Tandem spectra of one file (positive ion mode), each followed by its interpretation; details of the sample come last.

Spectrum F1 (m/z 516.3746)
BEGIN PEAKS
85.1014 [0.38] (C6H13+);
87.0442 [0.06] (C4H7O2+);
89.0599 [1.00] (C4H9O2+);
117.0911 [0.08] (C6H13O2+);
129.1276 [0.07] (C8H17O+);
133.0861 [0.48];
173.1539 [0.13] (C10H21O2+);
177.1124 [0.14] (C8H17O4+);
217.1801 [0.08] (C12H25O3+);
499.3483 [0.06] (C24H51O10+ (loss of NH3))
END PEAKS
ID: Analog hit: Polidocanol | CCCCCCCCCCCCOCCOCCOCCOCCOCCOCCOCCOCCOCCO | [M+NH4]+ | delta -84.0939 | -C6H12. 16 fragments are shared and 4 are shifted. Ion C24H54NO10+, neutral C24H50O10. Most simply C6H12 fewer (shorter chain), position undetermined. The link is tentative. Elutes at 491 s.

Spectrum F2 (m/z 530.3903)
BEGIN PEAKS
87.0442 [0.15] (C4H7O2+);
87.0806 [0.06] (C5H11O+);
89.0598 [1.00] (C4H9O2+);
101.0598 [0.07] (C5H9O2+);
103.0755 [0.65] (C5H11O2+);
115.1119 [0.29] (C7H15O+);
117.0911 [0.11] (C6H13O2+);
129.0911 [0.05] (C7H13O2+);
131.0704 [0.05] (C6H11O3+);
131.1068 [0.10] (C7H15O2+);
133.0860 [0.70];
145.1225 [0.06] (C8H17O2+);
147.1017 [0.08] (C7H15O3+);
159.1382 [0.71] (C9H19O2+);
161.1173 [0.04];
177.1123 [0.21] (C8H17O4+);
191.1281 [0.05] (C9H19O4+);
221.1385 [0.04] (C10H21O5+)
END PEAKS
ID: Ion C25H56NO10+, likely [M+NH4]+ of C25H52O10; structure open. Class: Organooxygen compounds. (p = 0.94). Elutes at 492 s.

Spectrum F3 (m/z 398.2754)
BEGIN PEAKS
85.1014 [0.35] (C6H13+);
87.0443 [0.17] (C4H7O2+);
89.0599 [1.00] (C4H9O2+);
103.0391 [0.87] (C4H7O3+);
103.0755 [0.49] (C5H11O2+);
115.1119 [0.48] (C7H15O+);
117.0547 [0.17] (C5H9O3+);
117.0910 [0.11] (C6H13O2+);
131.0703 [0.08] (C6H11O3+);
133.0860 [0.43];
147.0654 [0.09] (C6H11O4+);
147.1018 [0.38] (C7H15O3+);
159.1381 [0.11] (C9H19O2+);
173.1538 [0.53] (C10H21O2+);
191.1279 [0.13] (C9H19O4+);
209.1383 [0.10] (C9H21O5+);
381.2469 [0.08];
381.2861 [0.13]
END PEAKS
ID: Ion C18H40NO8+, likely [M+NH4]+ of C18H36O8; structure open. Class: Carboxylic acids and derivatives. (p = 0.97). Elutes at 492 s.
Candidates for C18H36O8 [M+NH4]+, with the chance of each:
- CCCCCCOCCOCCOCCOCCOCCOCC(=O)O 37%
- other 63%

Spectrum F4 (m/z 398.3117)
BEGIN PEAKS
85.1014 [0.37] (C6H13+);
87.0442 [0.17] (C4H7O2+);
89.0599 [1.00] (C4H9O2+);
103.0391 [0.91] (C4H7O3+);
103.0755 [0.54] (C5H11O2+);
115.1119 [0.60] (C7H15O+);
117.0547 [0.18] (C5H9O3+);
117.0911 [0.13] (C6H13O2+);
131.0704 [0.07] (C6H11O3+);
133.0861 [0.44];
147.0654 [0.09] (C6H11O4+);
147.1017 [0.42] (C7H15O3+);
159.1382 [0.14] (C9H19O2+);
173.1538 [0.60] (C10H21O2+);
191.1283 [0.15] (C9H19O4+);
209.1384 [0.11] (C9H21O5+);
381.2465 [0.07];
381.2861 [0.17] (C19H41O7+ (loss of NH3))
END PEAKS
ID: Ion C19H44NO7+, likely [M+NH4]+ of C19H40O7; structure open. Class: Organooxygen compounds. (p = 0.97). Elutes at 492 s.

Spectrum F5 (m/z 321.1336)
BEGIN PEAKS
177.0548 [0.06] (C10H9O3+);
195.0654 [0.05] (C10H11O4+);
207.0655 [1.00] (C11H11O4+);
275.1281 [0.14] (C16H19O4+ (loss of CH2O2));
285.1125 [0.04] (C17H17O4+ (loss of 2 H2O));
303.1231 [0.04] (C17H19O5+ (loss of H2O));
321.1338 [0.22] (C17H21O6+ (precursor))
END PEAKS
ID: [M+H]+ of mycophenolic acid (C17H20O6); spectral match. COc1c(C)c2c(c(O)c1CC=C(C)CCC(=O)O)C(=O)OC2. Class: Isocoumarans. Elutes at 492 s.

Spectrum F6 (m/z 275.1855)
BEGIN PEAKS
85.0649 [0.03];
87.0806 [0.18] (C5H11O+);
113.0598 [1.00] (C6H9O2+);
141.0911 [0.12] (C8H13O2+);
145.1224 [0.09] (C8H17O2+);
257.1548 [0.04]
END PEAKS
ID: Ion C14H27O5+, likely [M+H]+ of C14H26O5; structure open. (p = 0.96). Elutes at 494 s.

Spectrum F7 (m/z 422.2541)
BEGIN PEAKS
89.0598 [0.03];
107.0491 [0.06] (C7H7O+);
135.0805 [0.78] (C9H11O+);
179.1067 [1.00] (C11H15O2+);
223.1330 [0.93] (C13H19O3+);
267.1592 [0.07] (C15H23O4+)
END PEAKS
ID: The ion is C23H36NO6+. Class: Benzene and substituted derivatives. (p = 1.00). Elutes at 498 s.

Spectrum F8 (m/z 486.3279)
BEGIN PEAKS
85.1014 [0.28] (C6H13+);
87.0442 [0.14] (C4H7O2+);
89.0599 [1.00] (C4H9O2+);
95.0858 [0.07] (C7H11+);
101.0595 [0.08] (C5H9O2+);
103.0391 [0.67] (C4H7O3+);
103.0755 [0.29] (C5H11O2+);
115.1120 [0.16] (C7H15O+);
117.0546 [0.07] (C5H9O3+);
117.0911 [0.12] (C6H13O2+);
131.0705 [0.06] (C6H11O3+);
133.0860 [0.50];
147.0656 [0.07] (C6H11O4+);
147.1018 [0.10] (C7H15O3+);
159.1384 [0.21] (C9H19O2+);
173.1538 [0.22] (C10H21O2+);
177.1124 [0.15] (C8H17O4+);
217.1795 [0.07] (C12H25O3+)
END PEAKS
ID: Ion C22H48NO10+, likely [M+NH4]+ of C22H44O10; structure open. Class: Carboxylic acids and derivatives. (p = 0.97). Elutes at 500 s.
Candidates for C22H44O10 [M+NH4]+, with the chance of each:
- CCCCCCOCCOCCOCCOCCOCCOCCOCCOCC(=O)O 45%
- other 55%

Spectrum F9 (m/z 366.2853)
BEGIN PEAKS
81.0702 [0.18] (C6H9+);
86.0602 [0.20];
97.0649 [0.10] (C6H9O+);
99.0806 [0.44] (C6H11O+);
101.0962 [0.14] (C6H13O+);
103.0391 [0.15] (C4H7O3+);
115.0755 [0.32] (C6H11O2+);
117.0549 [0.11] (C5H9O3+);
117.0912 [0.17] (C6H13O2+);
146.0814 [0.84];
157.1226 [1.00] (C9H17O2+);
171.0111 [0.14];
175.1331 [0.08] (C9H19O3+);
185.0269 [0.34];
199.0423 [0.10];
285.1853 [0.08];
331.1907 [0.10];
349.2592 [0.17] (C18H37O6+ (loss of NH3))
END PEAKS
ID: The ion is C18H40NO6+. (p = 0.93). Elutes at 501 s.

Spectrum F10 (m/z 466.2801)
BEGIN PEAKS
89.0597 [0.07];
107.0491 [0.05] (C7H7O+);
133.0859 [0.06];
135.0804 [0.70] (C9H11O+);
161.0961 [0.05] (C11H13O+);
179.1066 [0.28] (C11H15O2+);
223.1329 [1.00] (C13H19O3+);
267.1591 [0.19] (C15H23O4+)
END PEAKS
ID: The ion is C25H40NO7+. Class: Benzene and substituted derivatives. (p = 1.00). Elutes at 502 s.

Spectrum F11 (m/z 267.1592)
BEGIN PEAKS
81.0701 [0.31] (C6H9+);
89.0598 [0.85];
95.0856 [0.41] (C7H11+);
105.0700 [0.25] (C8H9+);
107.0856 [0.30] (C8H11+);
109.1013 [0.32] (C8H13+);
119.0857 [0.29] (C9H11+);
121.1013 [0.26] (C9H13+);
133.0861 [0.61];
133.1013 [0.36];
135.0805 [1.00] (C9H11O+);
147.1170 [0.30] (C11H15+);
161.0962 [0.33] (C11H13O+);
161.1327 [0.26] (C12H17+);
221.1537 [0.30] (C14H21O2+ (loss of CH2O2));
249.1491 [0.29] (C15H21O3+ (loss of H2O));
249.1854 [0.30];
267.1581 [0.43] (C15H23O4+ (precursor))
END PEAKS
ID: The ion is C15H23O4+. (p = 0.99). Elutes at 503 s.

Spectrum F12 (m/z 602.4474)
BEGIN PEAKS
81.0702 [0.05] (C6H9+);
89.0599 [0.18] (C4H9O2+);
99.0806 [0.07] (C6H11O+);
101.0599 [0.08] (C5H9O2+);
101.0964 [0.05] (C6H13O+);
103.0755 [1.00] (C5H11O2+);
115.0756 [0.17] (C6H11O2+);
117.0547 [0.05] (C5H9O3+);
117.0911 [0.92] (C6H13O2+);
131.0706 [0.11] (C6H11O3+);
133.0861 [0.13];
139.1118 [0.05] (C9H15O+);
161.1174 [0.41] (C8H17O3+);
171.0799 [0.07] (C12H11O+);
175.1330 [0.35] (C9H19O3+);
177.1124 [0.04] (C8H17O4+);
219.1593 [0.08] (C11H23O4+);
233.1749 [0.15] (C12H25O4+)
END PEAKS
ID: Ion C29H64NO11+, likely [M+NH4]+ of C29H60O11; structure open. (p = 0.97). Elutes at 505 s.

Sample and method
Source given for the study: environmental samples
Mass spectrometer: Q Exactive
Study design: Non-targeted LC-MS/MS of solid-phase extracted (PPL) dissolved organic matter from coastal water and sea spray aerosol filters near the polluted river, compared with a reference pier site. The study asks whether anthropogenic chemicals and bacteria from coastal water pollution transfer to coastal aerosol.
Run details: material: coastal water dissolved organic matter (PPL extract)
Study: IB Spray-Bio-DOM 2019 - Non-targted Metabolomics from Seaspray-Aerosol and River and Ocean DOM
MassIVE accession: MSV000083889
